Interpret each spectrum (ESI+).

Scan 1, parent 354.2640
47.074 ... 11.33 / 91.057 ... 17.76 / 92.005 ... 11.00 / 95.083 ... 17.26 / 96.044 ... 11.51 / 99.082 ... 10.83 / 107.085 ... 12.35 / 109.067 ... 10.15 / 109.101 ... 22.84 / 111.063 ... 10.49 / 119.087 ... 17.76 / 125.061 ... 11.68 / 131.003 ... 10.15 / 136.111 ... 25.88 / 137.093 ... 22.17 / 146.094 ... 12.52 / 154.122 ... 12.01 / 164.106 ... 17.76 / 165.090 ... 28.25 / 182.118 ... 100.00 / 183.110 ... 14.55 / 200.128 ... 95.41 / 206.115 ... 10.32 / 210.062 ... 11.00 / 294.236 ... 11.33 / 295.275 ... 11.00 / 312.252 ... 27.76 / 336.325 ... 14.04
Composition C20H36NO4+; not identified further. Elutes at 417 s.
Peak formulas, by exact mass: 96.044 = C5H6NO+; 107.085 = C8H11+; 109.101 = C8H13+; 119.087 = C9H11+; 136.111 = C9H14N+; 154.122 = C9H16NO+; 164.106 = C10H14NO+; 182.118 = C10H16NO2+; 200.128 = C10H18NO3+; 312.252 = C18H34NO3+

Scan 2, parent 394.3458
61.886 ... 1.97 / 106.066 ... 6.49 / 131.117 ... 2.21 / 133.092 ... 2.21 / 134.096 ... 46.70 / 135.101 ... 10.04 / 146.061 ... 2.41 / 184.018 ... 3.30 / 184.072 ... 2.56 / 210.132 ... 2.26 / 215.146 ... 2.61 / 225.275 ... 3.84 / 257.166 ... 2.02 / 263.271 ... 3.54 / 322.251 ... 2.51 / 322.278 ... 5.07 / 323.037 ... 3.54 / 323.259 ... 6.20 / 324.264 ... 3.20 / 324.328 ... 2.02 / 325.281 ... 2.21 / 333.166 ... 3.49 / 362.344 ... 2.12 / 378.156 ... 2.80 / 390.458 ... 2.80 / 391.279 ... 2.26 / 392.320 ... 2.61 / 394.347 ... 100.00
Ion C28H44N+, likely [M+H]+ of C28H43N; structure open. Class: Benzene and substituted derivatives. Elutes at 633 s.
Peak formulas, by exact mass: 106.066 = C7H8N+; 134.096 = C9H12N+; 263.271 = C19H35+; 322.251 = C23H32N+; 394.347 = precursor
Possible structures for C28H43N [M+H]+ (probability): DODPA, CC(C)(C)CC(C)(C)c1ccc(Nc2ccc(C(C)(C)CC(C)(C)C)cc2)cc1 (30%); CCC(C)CC(C)(C)c1ccc(Nc2ccc(C(C)(C)CC(C)(C)C)cc2)cc1 (6%); none of these (64%)

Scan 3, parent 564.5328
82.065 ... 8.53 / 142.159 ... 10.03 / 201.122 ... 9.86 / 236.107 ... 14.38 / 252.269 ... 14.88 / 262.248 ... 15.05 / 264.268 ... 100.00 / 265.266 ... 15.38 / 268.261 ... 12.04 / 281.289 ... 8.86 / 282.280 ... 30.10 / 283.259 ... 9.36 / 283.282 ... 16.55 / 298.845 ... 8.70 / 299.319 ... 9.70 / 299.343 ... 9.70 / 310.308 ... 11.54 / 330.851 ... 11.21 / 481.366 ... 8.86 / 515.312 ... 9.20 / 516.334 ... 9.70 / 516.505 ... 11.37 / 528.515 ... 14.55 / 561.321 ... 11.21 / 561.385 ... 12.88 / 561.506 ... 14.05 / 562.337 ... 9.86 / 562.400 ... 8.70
Level 3: Cer 18:1;O2/18:1 | C36H69NO3 | [M+H]+. Double-bond positions are not determined. Elutes at 770 s.
Peak formulas, by exact mass: 82.065 = C5H8N+; 142.159 = C9H20N+; 252.269 = C17H34N+; 264.268 = C18H34N+; 268.261 = C17H34NO+; 282.280 = C18H36NO+; 310.308 = C20H40NO+; 528.515 = C36H66NO+

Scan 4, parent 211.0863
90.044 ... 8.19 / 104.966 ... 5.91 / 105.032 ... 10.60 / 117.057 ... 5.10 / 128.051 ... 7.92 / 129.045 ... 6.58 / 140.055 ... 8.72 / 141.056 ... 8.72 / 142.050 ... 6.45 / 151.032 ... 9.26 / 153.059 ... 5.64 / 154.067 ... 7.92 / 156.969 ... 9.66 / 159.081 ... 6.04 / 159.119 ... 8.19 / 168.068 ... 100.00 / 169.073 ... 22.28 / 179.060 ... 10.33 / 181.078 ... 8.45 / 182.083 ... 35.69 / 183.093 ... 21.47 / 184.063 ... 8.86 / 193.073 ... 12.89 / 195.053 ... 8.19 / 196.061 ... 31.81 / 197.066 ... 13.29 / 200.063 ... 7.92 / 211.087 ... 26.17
Ion C13H11N2O+, likely [M+H]+ of C13H10N2O; structure open. Elutes at 149 s.
Peak formulas, by exact mass: 128.051 = C9H6N+; 129.045 = C8H5N2+; 179.060 = C12H7N2+; 183.093 = C12H11N2+; 211.087 = precursor
Possible structures (probability): Pyocyanin, C[n+]1c2ccccc2nc2c([O-])cccc21 as [M+H]+ (25%); 1-Methoxyphenazine, COc1cccc2nc3ccccc3nc12 as [M+H]+ (9%); C[n+]1c2ccccc2nc2cc(O)ccc21 as [M]+ (8%); none of these (58%)

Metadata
Study organism: Homo sapiens
Mass spectrometer: maXis
Preparation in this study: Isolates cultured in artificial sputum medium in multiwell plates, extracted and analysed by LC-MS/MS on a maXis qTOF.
Material: culture
Medium: artificial sputum medium
Dataset: CF Strains ASM Media
Tags: Cystic Fibrosis, isolates, pathogen
